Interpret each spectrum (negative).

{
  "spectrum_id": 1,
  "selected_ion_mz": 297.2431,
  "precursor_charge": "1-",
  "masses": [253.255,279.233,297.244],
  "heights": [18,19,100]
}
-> The ion is C18H33O3-. tR 897 s. Collision energy 30.
Peak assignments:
  m/z 297.244 precursor
  m/z 279.233 C18H31O2- (H2O lost)
  m/z 253.255 C17H33O- (CO2 lost)

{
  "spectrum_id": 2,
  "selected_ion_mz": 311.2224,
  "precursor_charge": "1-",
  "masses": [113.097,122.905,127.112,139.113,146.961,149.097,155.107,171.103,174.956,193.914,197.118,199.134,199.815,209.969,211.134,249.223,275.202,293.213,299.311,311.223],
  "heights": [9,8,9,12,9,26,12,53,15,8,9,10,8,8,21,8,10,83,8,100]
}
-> The ion is C18H31O4-. tR 899 s. Collision energy 30.
Peak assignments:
  m/z 311.223 precursor
  m/z 293.213 C18H29O3- (H2O lost)
  m/z 275.202 C18H27O2- (2 H2O lost)
  m/z 249.223 C17H29O- (CH2O3 lost)
  m/z 211.134 C12H19O3- (C6H12O lost)
  m/z 199.134 C11H19O3- (C7H12O lost)
  m/z 197.118 C11H17O3- (C7H14O lost)
  m/z 171.103 C9H15O3- (C9H16O lost)
  m/z 155.107 C9H15O2- (C9H16O2 lost)
  m/z 149.097 C10H13O- (C8H18O3 lost)
  m/z 139.113 C9H15O- (C9H16O3 lost)
  m/z 127.112 C8H15O- (C10H16O3 lost)
  m/z 113.097 C7H13O- (C11H18O3 lost)

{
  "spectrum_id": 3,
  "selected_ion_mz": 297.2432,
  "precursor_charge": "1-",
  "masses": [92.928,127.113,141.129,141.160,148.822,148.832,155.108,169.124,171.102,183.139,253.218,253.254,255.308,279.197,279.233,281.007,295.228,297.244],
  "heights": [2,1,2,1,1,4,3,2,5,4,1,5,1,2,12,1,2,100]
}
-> The ion is C18H33O3-. tR 901 s. Collision energy 30.
Peak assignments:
  m/z 297.244 precursor
  m/z 279.233 C18H31O2- (H2O lost)
  m/z 253.254 C17H33O- (CO2 lost)
  m/z 253.218 C16H29O2- (C2H4O lost)
  m/z 183.139 C11H19O2- (C7H14O lost)
  m/z 171.102 C9H15O3- (C9H18 lost)
  m/z 169.124 C10H17O2- (C8H16O lost)
  m/z 155.108 C9H15O2- (C9H18O lost)
  m/z 141.129 C9H17O- (C9H16O2 lost)
  m/z 127.113 C8H15O- (C10H18O2 lost)

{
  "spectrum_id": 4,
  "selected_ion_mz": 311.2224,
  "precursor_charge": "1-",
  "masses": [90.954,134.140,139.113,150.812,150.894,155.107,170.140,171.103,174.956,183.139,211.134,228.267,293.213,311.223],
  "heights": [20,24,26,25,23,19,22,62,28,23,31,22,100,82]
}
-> The ion is C18H31O4-. tR 904 s. Collision energy 30.
Peak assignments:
  m/z 311.223 precursor
  m/z 293.213 C18H29O3- (H2O lost)
  m/z 211.134 C12H19O3- (C6H12O lost)
  m/z 183.139 C11H19O2- (C7H12O2 lost)
  m/z 171.103 C9H15O3- (C9H16O lost)
  m/z 155.107 C9H15O2- (C9H16O2 lost)
  m/z 139.113 C9H15O- (C9H16O3 lost)

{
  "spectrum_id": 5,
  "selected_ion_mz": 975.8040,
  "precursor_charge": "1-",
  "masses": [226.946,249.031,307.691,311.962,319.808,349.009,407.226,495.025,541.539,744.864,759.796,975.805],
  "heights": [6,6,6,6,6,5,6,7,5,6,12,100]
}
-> No annotation. tR 908 s. Collision energy 30.

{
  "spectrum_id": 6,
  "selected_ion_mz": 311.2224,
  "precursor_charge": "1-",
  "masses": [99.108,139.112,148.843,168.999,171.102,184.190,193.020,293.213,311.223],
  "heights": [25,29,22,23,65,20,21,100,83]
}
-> The ion is C18H31O4-. tR 909 s. Collision energy 30.
Peak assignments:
  m/z 311.223 precursor
  m/z 293.213 C18H29O3- (H2O lost)
  m/z 171.102 C9H15O3- (C9H16O lost)
  m/z 139.112 C9H15O- (C9H16O3 lost)

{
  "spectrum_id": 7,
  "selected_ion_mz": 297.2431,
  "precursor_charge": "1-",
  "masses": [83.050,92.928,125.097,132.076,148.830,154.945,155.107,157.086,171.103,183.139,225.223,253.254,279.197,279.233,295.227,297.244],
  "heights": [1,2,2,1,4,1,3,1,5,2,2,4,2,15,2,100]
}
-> The ion is C18H33O3-. tR 911 s. Collision energy 30.
Peak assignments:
  m/z 297.244 precursor
  m/z 279.233 C18H31O2- (H2O lost)
  m/z 253.254 C17H33O- (CO2 lost)
  m/z 225.223 C15H29O- (C3H4O2 lost)
  m/z 183.139 C11H19O2- (C7H14O lost)
  m/z 171.103 C9H15O3- (C9H18 lost)
  m/z 157.086 C8H13O3- (C10H20 lost)
  m/z 155.107 C9H15O2- (C9H18O lost)
  m/z 125.097 C8H13O- (C10H20O2 lost)
  m/z 83.050 C5H7O-

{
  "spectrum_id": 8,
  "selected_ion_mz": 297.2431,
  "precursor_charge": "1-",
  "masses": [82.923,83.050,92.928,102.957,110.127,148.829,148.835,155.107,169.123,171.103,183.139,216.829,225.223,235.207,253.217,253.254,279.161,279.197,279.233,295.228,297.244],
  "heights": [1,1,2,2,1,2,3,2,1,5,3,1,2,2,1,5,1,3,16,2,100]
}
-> The ion is C18H33O3-. Likely class: Fatty Acyls. tR 916 s. Collision energy 30.
Peak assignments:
  m/z 297.244 precursor
  m/z 279.233 C18H31O2- (H2O lost)
  m/z 253.254 C17H33O- (CO2 lost)
  m/z 253.217 C16H29O2- (C2H4O lost)
  m/z 235.207 C16H27O- (C2H6O2 lost)
  m/z 225.223 C15H29O- (C3H4O2 lost)
  m/z 183.139 C11H19O2- (C7H14O lost)
  m/z 171.103 C9H15O3- (C9H18 lost)
  m/z 169.123 C10H17O2- (C8H16O lost)
  m/z 155.107 C9H15O2- (C9H18O lost)
  m/z 83.050 C5H7O-

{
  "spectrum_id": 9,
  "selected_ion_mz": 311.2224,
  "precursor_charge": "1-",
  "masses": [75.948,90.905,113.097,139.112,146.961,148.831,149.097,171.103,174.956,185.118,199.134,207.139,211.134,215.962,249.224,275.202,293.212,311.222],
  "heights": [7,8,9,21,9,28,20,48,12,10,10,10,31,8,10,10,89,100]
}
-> The ion is C18H31O4-. tR 917 s. Collision energy 30.
Peak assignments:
  m/z 311.222 precursor
  m/z 293.212 C18H29O3- (H2O lost)
  m/z 275.202 C18H27O2- (2 H2O lost)
  m/z 249.224 C17H29O- (CH2O3 lost)
  m/z 211.134 C12H19O3- (C6H12O lost)
  m/z 207.139 C13H19O2- (C5H12O2 lost)
  m/z 199.134 C11H19O3- (C7H12O lost)
  m/z 185.118 C10H17O3- (C8H14O lost)
  m/z 171.103 C9H15O3- (C9H16O lost)
  m/z 149.097 C10H13O- (C8H18O3 lost)
  m/z 139.112 C9H15O- (C9H16O3 lost)
  m/z 113.097 C7H13O- (C11H18O3 lost)

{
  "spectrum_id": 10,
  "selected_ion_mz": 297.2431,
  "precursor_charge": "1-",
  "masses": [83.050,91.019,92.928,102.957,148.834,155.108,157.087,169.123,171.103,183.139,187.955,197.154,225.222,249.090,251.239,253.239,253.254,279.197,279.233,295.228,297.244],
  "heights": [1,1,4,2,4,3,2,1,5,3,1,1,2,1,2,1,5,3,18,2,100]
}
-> The ion is C18H33O3-. tR 920 s. Collision energy 30.
Peak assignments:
  m/z 297.244 precursor
  m/z 279.233 C18H31O2- (H2O lost)
  m/z 253.254 C17H33O- (CO2 lost)
  m/z 251.239 C17H31O- (CH2O2 lost)
  m/z 225.222 C15H29O- (C3H4O2 lost)
  m/z 197.154 C12H21O2- (C6H12O lost)
  m/z 183.139 C11H19O2- (C7H14O lost)
  m/z 171.103 C9H15O3- (C9H18 lost)
  m/z 169.123 C10H17O2- (C8H16O lost)
  m/z 157.087 C8H13O3- (C10H20 lost)
  m/z 155.108 C9H15O2- (C9H18O lost)
  m/z 83.050 C5H7O-

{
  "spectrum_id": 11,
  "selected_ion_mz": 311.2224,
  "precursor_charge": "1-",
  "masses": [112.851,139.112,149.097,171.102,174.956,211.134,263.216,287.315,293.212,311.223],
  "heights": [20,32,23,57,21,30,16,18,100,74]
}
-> The ion is C18H31O4-. Likely class: Fatty Acyls. tR 922 s. Collision energy 30.
Peak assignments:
  m/z 311.223 precursor
  m/z 293.212 C18H29O3- (H2O lost)
  m/z 211.134 C12H19O3- (C6H12O lost)
  m/z 171.102 C9H15O3- (C9H16O lost)
  m/z 149.097 C10H13O- (C8H18O3 lost)
  m/z 139.112 C9H15O- (C9H16O3 lost)

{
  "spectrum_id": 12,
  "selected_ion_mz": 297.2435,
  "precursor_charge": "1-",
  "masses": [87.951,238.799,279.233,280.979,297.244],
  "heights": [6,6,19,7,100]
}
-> The ion is C18H33O3-. Likely class: Fatty Acyls. tR 925 s. Collision energy 30.
Peak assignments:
  m/z 297.244 precursor
  m/z 279.233 C18H31O2- (H2O lost)

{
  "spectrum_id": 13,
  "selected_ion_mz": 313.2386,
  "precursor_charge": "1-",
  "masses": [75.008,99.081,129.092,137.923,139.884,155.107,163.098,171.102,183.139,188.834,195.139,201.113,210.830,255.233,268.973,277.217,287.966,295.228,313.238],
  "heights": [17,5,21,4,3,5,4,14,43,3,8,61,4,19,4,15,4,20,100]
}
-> C18H33O4-; most likely C18H34O4 as [M-H]-. No structure assigned. Likely class: Fatty Acyls. tR 926 s. Collision energy 30.
Peak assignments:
  m/z 313.238 precursor
  m/z 295.228 C18H31O3- (H2O lost)
  m/z 277.217 C18H29O2- (2 H2O lost)
  m/z 255.233 C16H31O2- (C2H2O2 lost)
  m/z 201.113 C10H17O4- (C8H16 lost)
  m/z 195.139 C12H19O2- (C6H14O2 lost)
  m/z 183.139 C11H19O2- (C7H14O2 lost)
  m/z 171.102 C9H15O3- (C9H18O lost)
  m/z 163.098 C7H15O4- (C11H18 lost)
  m/z 155.107 C9H15O2- (C9H18O2 lost)
  m/z 129.092 C7H13O2- (C11H20O2 lost)
  m/z 99.081 C6H11O-
  m/z 75.008 C2H3O3-

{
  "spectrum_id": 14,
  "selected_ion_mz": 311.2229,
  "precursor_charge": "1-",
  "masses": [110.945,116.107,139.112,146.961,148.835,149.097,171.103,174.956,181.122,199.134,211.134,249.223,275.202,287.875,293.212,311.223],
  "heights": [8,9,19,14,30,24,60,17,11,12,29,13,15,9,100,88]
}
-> The ion is C18H31O4-. tR 926 s. Collision energy 30.
Peak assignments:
  m/z 311.223 precursor
  m/z 293.212 C18H29O3- (H2O lost)
  m/z 275.202 C18H27O2- (2 H2O lost)
  m/z 249.223 C17H29O- (CH2O3 lost)
  m/z 211.134 C12H19O3- (C6H12O lost)
  m/z 199.134 C11H19O3- (C7H12O lost)
  m/z 181.122 C11H17O2- (C7H14O2 lost)
  m/z 171.103 C9H15O3- (C9H16O lost)
  m/z 149.097 C10H13O- (C8H18O3 lost)
  m/z 139.112 C9H15O- (C9H16O3 lost)

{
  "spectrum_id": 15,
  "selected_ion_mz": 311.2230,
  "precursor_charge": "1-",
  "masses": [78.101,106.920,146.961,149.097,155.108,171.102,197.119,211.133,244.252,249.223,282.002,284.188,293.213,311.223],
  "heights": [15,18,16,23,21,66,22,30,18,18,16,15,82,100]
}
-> The ion is C18H31O4-. tR 931 s. Collision energy 30.
Peak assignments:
  m/z 311.223 precursor
  m/z 293.213 C18H29O3- (H2O lost)
  m/z 249.223 C17H29O- (CH2O3 lost)
  m/z 211.133 C12H19O3- (C6H12O lost)
  m/z 197.119 C11H17O3- (C7H14O lost)
  m/z 171.102 C9H15O3- (C9H16O lost)
  m/z 155.108 C9H15O2- (C9H16O2 lost)
  m/z 149.097 C10H13O- (C8H18O3 lost)

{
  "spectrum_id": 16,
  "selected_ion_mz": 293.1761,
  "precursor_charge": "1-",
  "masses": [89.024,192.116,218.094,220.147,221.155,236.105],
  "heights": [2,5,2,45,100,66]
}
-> Formula only (level 4): ion C17H25O4-; adduct uncertain. tR 936 s. Collision energy 30.
Peak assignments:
  m/z 236.105 C13H16O4-•
  m/z 221.155 C14H21O2- (C3H4O2 lost)
  m/z 220.147 C14H20O2-•

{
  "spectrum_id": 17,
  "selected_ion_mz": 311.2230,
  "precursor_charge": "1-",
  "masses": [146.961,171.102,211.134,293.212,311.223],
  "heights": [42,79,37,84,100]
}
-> The ion is C18H31O4-. tR 936 s. Collision energy 30.
Peak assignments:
  m/z 311.223 precursor
  m/z 293.212 C18H29O3- (H2O lost)
  m/z 211.134 C12H19O3- (C6H12O lost)
  m/z 171.102 C9H15O3- (C9H16O lost)

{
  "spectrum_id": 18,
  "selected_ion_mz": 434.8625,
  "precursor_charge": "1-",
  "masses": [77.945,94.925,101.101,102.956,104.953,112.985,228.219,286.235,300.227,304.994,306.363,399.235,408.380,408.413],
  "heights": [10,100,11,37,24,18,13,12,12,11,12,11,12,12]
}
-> No annotation. tR 944 s. Collision energy 30.

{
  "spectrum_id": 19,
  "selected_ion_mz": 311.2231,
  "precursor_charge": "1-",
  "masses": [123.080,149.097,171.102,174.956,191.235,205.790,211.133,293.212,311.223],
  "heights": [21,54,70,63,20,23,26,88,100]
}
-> The ion is C18H31O4-. tR 947 s. Collision energy 30.
Peak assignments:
  m/z 311.223 precursor
  m/z 293.212 C18H29O3- (H2O lost)
  m/z 211.133 C12H19O3- (C6H12O lost)
  m/z 171.102 C9H15O3- (C9H16O lost)
  m/z 149.097 C10H13O- (C8H18O3 lost)
  m/z 123.080 C8H11O- (C10H20O3 lost)

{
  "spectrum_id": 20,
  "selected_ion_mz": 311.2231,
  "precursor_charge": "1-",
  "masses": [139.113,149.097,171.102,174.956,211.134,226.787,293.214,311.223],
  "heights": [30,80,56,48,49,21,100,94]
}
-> The ion is C18H31O4-. tR 953 s. Collision energy 30.
Peak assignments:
  m/z 311.223 precursor
  m/z 293.214 C18H29O3- (H2O lost)
  m/z 211.134 C12H19O3- (C6H12O lost)
  m/z 171.102 C9H15O3- (C9H16O lost)
  m/z 149.097 C10H13O- (C8H18O3 lost)
  m/z 139.113 C9H15O- (C9H16O3 lost)

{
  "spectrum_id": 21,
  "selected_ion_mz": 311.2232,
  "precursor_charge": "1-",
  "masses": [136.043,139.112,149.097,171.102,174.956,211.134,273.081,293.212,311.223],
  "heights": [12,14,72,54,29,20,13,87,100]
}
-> The ion is C18H31O4-. tR 968 s. Collision energy 30.
Peak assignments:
  m/z 311.223 precursor
  m/z 293.212 C18H29O3- (H2O lost)
  m/z 211.134 C12H19O3- (C6H12O lost)
  m/z 171.102 C9H15O3- (C9H16O lost)
  m/z 149.097 C10H13O- (C8H18O3 lost)
  m/z 139.112 C9H15O- (C9H16O3 lost)

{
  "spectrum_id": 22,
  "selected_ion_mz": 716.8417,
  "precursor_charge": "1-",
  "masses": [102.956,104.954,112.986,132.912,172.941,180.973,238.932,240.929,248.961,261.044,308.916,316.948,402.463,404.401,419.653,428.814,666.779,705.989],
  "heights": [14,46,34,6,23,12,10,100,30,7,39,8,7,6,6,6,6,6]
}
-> No annotation. tR 972 s. Collision energy 30.

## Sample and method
Sample origin: Helicoverpa armigera
Instrument: Thermo Fusion Tribrid Orbitrap
Study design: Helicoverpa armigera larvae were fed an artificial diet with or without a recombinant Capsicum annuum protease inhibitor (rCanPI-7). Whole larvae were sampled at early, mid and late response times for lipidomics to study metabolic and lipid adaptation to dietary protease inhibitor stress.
Treatment: artificial diet (control)
Material: whole larvae
Medium: artificial diet
Method: negative mode
Time: late response (48 h)
Data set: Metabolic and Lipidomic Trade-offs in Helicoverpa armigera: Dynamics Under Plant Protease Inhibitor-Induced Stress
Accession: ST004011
